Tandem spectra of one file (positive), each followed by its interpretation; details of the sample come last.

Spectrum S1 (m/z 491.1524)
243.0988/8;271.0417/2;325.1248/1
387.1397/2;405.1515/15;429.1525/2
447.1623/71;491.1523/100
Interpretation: C22H28NaO11+; most likely C22H28O11 as [M+Na]+. No structure assigned. Confidence 0.97. Elutes at 5.9 min.
Fragment ions: m/z 243.0988 C13H16NaO3+; m/z 405.1515 C19H26NaO8+ (loss of C3H2O3); m/z 447.1623 C21H28NaO9+ (loss of CO2); m/z 491.1523 precursor

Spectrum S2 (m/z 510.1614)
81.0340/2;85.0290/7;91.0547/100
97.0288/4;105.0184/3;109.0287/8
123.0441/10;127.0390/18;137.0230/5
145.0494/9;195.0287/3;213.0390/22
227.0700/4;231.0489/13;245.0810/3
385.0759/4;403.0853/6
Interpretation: C23H28NO12+; most likely C23H24O12 as [M+NH4]+. No structure assigned. Confidence 0.96. Elutes at 5.9 min.
Fragment ions: m/z 85.0290 C4H5O2+; m/z 91.0547 C7H7+; m/z 97.0288 C5H5O2+; m/z 109.0287 C6H5O2+; m/z 123.0441 C7H7O2+; m/z 127.0390 C6H7O3+; m/z 137.0230 C7H5O3+; m/z 145.0494 C6H9O4+; m/z 213.0390 C9H9O6+; m/z 385.0759 C16H17O11+

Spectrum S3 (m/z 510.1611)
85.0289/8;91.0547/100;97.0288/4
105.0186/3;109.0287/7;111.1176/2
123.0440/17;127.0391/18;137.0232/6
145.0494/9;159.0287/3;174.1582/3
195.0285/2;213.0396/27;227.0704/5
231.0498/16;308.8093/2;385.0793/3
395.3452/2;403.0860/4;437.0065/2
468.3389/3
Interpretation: C23H28NO12+; most likely C23H24O12 as [M+NH4]+. No structure assigned. Confidence 0.94. Elutes at 5.9 min.
Fragment ions: m/z 85.0289 C4H5O2+; m/z 91.0547 C7H7+; m/z 109.0287 C6H5O2+; m/z 123.0440 C7H7O2+; m/z 127.0391 C6H7O3+; m/z 137.0232 C7H5O3+; m/z 145.0494 C6H9O4+; m/z 213.0396 C9H9O6+; m/z 227.0704 C14H11O3+; m/z 231.0498 C9H11O7+; m/z 403.0860 C16H19O12+

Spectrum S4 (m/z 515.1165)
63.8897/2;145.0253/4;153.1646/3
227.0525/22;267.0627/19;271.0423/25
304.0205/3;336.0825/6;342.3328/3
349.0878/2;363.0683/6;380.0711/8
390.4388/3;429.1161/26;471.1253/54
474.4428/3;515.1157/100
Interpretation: C23H24NaO12+; most likely C23H24O12 as [M+Na]+. No structure assigned. Confidence 0.91. Elutes at 5.9 min.
Fragment ions: m/z 145.0253 C7H6NaO2+; m/z 227.0525 C8H12NaO6+; m/z 267.0627 C14H12NaO4+; m/z 271.0423 C9H12NaO8+; m/z 336.0825 C14H17NaO8+•; m/z 363.0683 C15H16NaO9+; m/z 380.0711 C15H17NaO10+•; m/z 429.1161 C20H22NaO9+ (loss of C3H2O3); m/z 471.1253 C22H24NaO10+ (loss of CO2); m/z 515.1157 precursor
Possible structures for C23H24O12 [M+Na]+ (probability): O=C(O)CC(=O)OCC1OC(Oc2c(O)cc(O)cc2C=Cc2ccc(O)cc2)C(O)C(O)C1O (in silico): 15%; COc1cc(C=Cc2ccc(OC3OC(COC(=O)CC(=O)O)C(O)C(O)C3O)cc2)oc(=O)c1: 9%; none of these: 76%

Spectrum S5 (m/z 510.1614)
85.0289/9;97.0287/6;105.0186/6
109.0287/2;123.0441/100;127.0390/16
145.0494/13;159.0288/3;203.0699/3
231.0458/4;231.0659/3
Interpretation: C23H28NO12+; most likely C23H24O12 as [M+NH4]+. No structure assigned. Confidence 0.97. Elutes at 5.8 min.
Fragment ions: m/z 85.0289 C4H5O2+; m/z 97.0287 C5H5O2+; m/z 105.0186 C3H5O4+; m/z 123.0441 C7H7O2+; m/z 127.0390 C6H7O3+; m/z 145.0494 C6H9O4+

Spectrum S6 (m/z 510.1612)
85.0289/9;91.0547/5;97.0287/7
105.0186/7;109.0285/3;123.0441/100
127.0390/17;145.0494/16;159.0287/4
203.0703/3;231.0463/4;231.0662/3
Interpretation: C23H28NO12+; most likely C23H24O12 as [M+NH4]+. No structure assigned. Confidence 0.97. Elutes at 5.9 min.
Fragment ions: m/z 85.0289 C4H5O2+; m/z 91.0547 C7H7+; m/z 97.0287 C5H5O2+; m/z 105.0186 C3H5O4+; m/z 123.0441 C7H7O2+; m/z 127.0390 C6H7O3+; m/z 145.0494 C6H9O4+; m/z 159.0287 C6H7O5+

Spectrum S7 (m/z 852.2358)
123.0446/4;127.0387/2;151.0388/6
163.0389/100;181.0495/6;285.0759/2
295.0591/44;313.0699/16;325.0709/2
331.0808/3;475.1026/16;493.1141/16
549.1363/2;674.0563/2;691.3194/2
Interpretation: C41H42NO19+; most likely C41H38O19 as [M+NH4]+. No structure assigned. Confidence 0.90. Elutes at 5.7 min.
Fragment ions: m/z 151.0388 C8H7O3+; m/z 163.0389 C9H7O3+; m/z 181.0495 C9H9O4+; m/z 295.0591 C17H11O5+; m/z 313.0699 C17H13O6+; m/z 475.1026 C26H19O9+; m/z 493.1141 C26H21O10+

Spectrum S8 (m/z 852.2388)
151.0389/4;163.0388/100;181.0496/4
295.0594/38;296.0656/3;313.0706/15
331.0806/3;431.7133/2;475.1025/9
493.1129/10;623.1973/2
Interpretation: C41H42NO19+; most likely C41H38O19 as [M+NH4]+. No structure assigned. Confidence 0.90. Elutes at 5.8 min.
Fragment ions: m/z 151.0389 C8H7O3+; m/z 163.0388 C9H7O3+; m/z 295.0594 C17H11O5+; m/z 313.0706 C17H13O6+; m/z 475.1025 C26H19O9+; m/z 493.1129 C26H21O10+

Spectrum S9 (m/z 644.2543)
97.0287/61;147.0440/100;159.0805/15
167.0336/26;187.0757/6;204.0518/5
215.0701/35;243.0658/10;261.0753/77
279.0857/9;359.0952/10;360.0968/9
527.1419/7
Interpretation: Unknown. Elutes at 5.9 min.

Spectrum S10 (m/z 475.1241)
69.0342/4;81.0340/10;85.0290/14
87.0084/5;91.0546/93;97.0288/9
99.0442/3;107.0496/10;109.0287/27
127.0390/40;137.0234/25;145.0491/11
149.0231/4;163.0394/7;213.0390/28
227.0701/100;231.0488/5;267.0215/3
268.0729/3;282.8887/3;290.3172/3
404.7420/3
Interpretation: The ion is C23H23O11+. Confidence 0.97. Elutes at 5.9 min.
Fragment ions: m/z 81.0340 C5H5O+; m/z 85.0290 C4H5O2+; m/z 87.0084 C3H3O3+; m/z 91.0546 C7H7+; m/z 97.0288 C5H5O2+; m/z 107.0496 C7H7O+; m/z 109.0287 C6H5O2+; m/z 127.0390 C6H7O3+; m/z 137.0234 C7H5O3+; m/z 145.0491 C6H9O4+; m/z 163.0394 C9H7O3+; m/z 213.0390 C9H9O6+; m/z 227.0701 C14H11O3+

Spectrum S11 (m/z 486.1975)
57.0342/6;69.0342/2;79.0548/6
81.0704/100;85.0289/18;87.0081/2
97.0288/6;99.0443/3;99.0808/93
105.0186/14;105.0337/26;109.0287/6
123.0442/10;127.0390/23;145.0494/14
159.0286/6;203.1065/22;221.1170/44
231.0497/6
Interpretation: C22H32NO11+; most likely C22H28O11 as [M+NH4]+. No structure assigned. Confidence 0.99. Elutes at 5.9 min.
Fragment ions: m/z 57.0342 C3H5O+; m/z 79.0548 C6H7+; m/z 81.0704 C6H9+; m/z 85.0289 C4H5O2+; m/z 97.0288 C5H5O2+; m/z 99.0808 C6H11O+; m/z 105.0186 C3H5O4+; m/z 105.0337 C7H5O+; m/z 109.0287 C6H5O2+; m/z 123.0442 C7H7O2+; m/z 127.0390 C6H7O3+; m/z 145.0494 C6H9O4+; m/z 159.0286 C6H7O5+; m/z 203.1065 C13H15O2+; m/z 221.1170 C13H17O3+; m/z 231.0497 C9H11O7+

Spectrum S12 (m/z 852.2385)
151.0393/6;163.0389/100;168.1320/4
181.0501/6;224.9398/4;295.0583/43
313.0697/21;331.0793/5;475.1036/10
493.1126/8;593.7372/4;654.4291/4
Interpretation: C41H42NO19+; most likely C41H38O19 as [M+NH4]+. No structure assigned. Confidence 0.90. Elutes at 5.8 min.
Fragment ions: m/z 151.0393 C8H7O3+; m/z 163.0389 C9H7O3+; m/z 181.0501 C9H9O4+; m/z 313.0697 C17H13O6+; m/z 475.1036 C26H19O9+; m/z 493.1126 C26H21O10+

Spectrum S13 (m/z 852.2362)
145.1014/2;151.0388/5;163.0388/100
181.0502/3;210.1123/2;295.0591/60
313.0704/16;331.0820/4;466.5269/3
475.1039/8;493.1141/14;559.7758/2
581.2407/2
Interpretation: C41H42NO19+; most likely C41H38O19 as [M+NH4]+. No structure assigned. Confidence 0.90. Elutes at 5.8 min.
Fragment ions: m/z 151.0388 C8H7O3+; m/z 163.0388 C9H7O3+; m/z 295.0591 C17H11O5+; m/z 313.0704 C17H13O6+; m/z 331.0820 C17H15O7+; m/z 475.1039 C26H19O9+; m/z 493.1141 C26H21O10+

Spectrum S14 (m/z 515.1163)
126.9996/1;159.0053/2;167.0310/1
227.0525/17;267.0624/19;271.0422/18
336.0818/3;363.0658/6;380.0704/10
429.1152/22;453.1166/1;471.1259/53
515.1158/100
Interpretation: C23H24NaO12+; most likely C23H24O12 as [M+Na]+. No structure assigned. Confidence 0.92. Elutes at 5.9 min.
Fragment ions: m/z 227.0525 C8H12NaO6+; m/z 267.0624 C14H12NaO4+; m/z 271.0422 C9H12NaO8+; m/z 380.0704 C15H17NaO10+•; m/z 429.1152 C20H22NaO9+ (loss of C3H2O3); m/z 471.1259 C22H24NaO10+ (loss of CO2); m/z 515.1158 precursor
Possible structures for C23H24O12 [M+Na]+ (probability): O=C(O)CC(=O)OCC1OC(Oc2c(O)cc(O)cc2C=Cc2ccc(O)cc2)C(O)C(O)C1O (in silico): 15%; COc1cc(C=Cc2ccc(OC3OC(COC(=O)CC(=O)O)C(O)C(O)C3O)cc2)oc(=O)c1: 9%; none of these: 76%

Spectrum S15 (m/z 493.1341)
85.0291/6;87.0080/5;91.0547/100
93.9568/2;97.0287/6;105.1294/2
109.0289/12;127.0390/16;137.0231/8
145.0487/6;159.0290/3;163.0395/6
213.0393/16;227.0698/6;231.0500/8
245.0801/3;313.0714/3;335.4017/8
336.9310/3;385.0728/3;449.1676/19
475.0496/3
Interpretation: The ion is C23H25O12+. Confidence 0.99. Elutes at 5.9 min.
Fragment ions: m/z 85.0291 C4H5O2+; m/z 87.0080 C3H3O3+; m/z 91.0547 C7H7+; m/z 97.0287 C5H5O2+; m/z 109.0289 C6H5O2+; m/z 127.0390 C6H7O3+; m/z 137.0231 C7H5O3+; m/z 145.0487 C6H9O4+; m/z 163.0395 C9H7O3+; m/z 213.0393 C9H9O6+; m/z 227.0698 C14H11O3+; m/z 231.0500 C9H11O7+

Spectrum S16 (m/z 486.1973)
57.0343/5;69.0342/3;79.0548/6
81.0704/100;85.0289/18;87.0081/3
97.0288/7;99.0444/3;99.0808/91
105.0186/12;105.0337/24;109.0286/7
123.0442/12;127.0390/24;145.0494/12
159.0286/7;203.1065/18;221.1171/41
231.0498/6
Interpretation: C22H32NO11+; most likely C22H28O11 as [M+NH4]+. No structure assigned. Likely class: Fatty Acyls. Confidence 0.99. Elutes at 5.9 min.
Fragment ions: m/z 57.0343 C3H5O+; m/z 79.0548 C6H7+; m/z 81.0704 C6H9+; m/z 85.0289 C4H5O2+; m/z 97.0288 C5H5O2+; m/z 99.0808 C6H11O+; m/z 105.0186 C3H5O4+; m/z 105.0337 C7H5O+; m/z 109.0286 C6H5O2+; m/z 123.0442 C7H7O2+; m/z 127.0390 C6H7O3+; m/z 145.0494 C6H9O4+; m/z 159.0286 C6H7O5+; m/z 203.1065 C13H15O2+; m/z 221.1171 C13H17O3+; m/z 231.0498 C9H11O7+

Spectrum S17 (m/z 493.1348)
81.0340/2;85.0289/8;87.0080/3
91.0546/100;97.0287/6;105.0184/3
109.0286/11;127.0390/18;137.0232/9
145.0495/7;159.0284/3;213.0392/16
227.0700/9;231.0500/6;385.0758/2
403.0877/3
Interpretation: The ion is C23H25O12+. Confidence 0.99. Elutes at 5.9 min.
Fragment ions: m/z 85.0289 C4H5O2+; m/z 91.0546 C7H7+; m/z 97.0287 C5H5O2+; m/z 109.0286 C6H5O2+; m/z 127.0390 C6H7O3+; m/z 137.0232 C7H5O3+; m/z 145.0495 C6H9O4+; m/z 213.0392 C9H9O6+; m/z 227.0700 C14H11O3+; m/z 231.0500 C9H11O7+

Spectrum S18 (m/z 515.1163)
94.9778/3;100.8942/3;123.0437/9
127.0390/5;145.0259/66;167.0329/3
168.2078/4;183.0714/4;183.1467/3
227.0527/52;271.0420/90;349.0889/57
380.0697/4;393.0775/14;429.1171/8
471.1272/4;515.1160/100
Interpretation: C23H24NaO12+; most likely C23H24O12 as [M+Na]+. No structure assigned. Confidence 0.98. Elutes at 5.9 min.
Fragment ions: m/z 123.0437 C7H7O2+; m/z 127.0390 C6H7O3+; m/z 145.0259 C7H6NaO2+; m/z 227.0527 C8H12NaO6+; m/z 271.0420 C9H12NaO8+; m/z 349.0889 C15H18NaO8+; m/z 429.1171 C20H22NaO9+ (loss of C3H2O3); m/z 471.1272 C22H24NaO10+ (loss of CO2); m/z 515.1160 precursor

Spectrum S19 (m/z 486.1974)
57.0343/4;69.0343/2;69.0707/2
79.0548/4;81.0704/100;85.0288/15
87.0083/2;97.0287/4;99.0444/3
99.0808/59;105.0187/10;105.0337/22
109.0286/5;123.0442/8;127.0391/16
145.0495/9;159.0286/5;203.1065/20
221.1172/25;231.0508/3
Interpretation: C22H32NO11+; most likely C22H28O11 as [M+NH4]+. No structure assigned. Likely class: Fatty Acyls. Confidence 0.99. Elutes at 5.9 min.
Fragment ions: m/z 57.0343 C3H5O+; m/z 79.0548 C6H7+; m/z 81.0704 C6H9+; m/z 85.0288 C4H5O2+; m/z 99.0808 C6H11O+; m/z 105.0187 C3H5O4+; m/z 105.0337 C7H5O+; m/z 109.0286 C6H5O2+; m/z 123.0442 C7H7O2+; m/z 127.0391 C6H7O3+; m/z 145.0495 C6H9O4+; m/z 159.0286 C6H7O5+; m/z 203.1065 C13H15O2+; m/z 221.1172 C13H17O3+

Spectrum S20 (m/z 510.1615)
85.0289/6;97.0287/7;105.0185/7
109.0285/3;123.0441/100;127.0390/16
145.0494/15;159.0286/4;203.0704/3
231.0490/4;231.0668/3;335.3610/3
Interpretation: C23H28NO12+; most likely C23H24O12 as [M+NH4]+. No structure assigned. Confidence 0.97. Elutes at 5.8 min.
Fragment ions: m/z 85.0289 C4H5O2+; m/z 97.0287 C5H5O2+; m/z 105.0185 C3H5O4+; m/z 123.0441 C7H7O2+; m/z 127.0390 C6H7O3+; m/z 145.0494 C6H9O4+; m/z 159.0286 C6H7O5+

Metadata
Sample origin: Origanum
Acquired on: Orbitrap Fusion
Setting: botanical garden, adult live plants
Material: flower
Data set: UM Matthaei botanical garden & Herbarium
Tags: Plant peptides
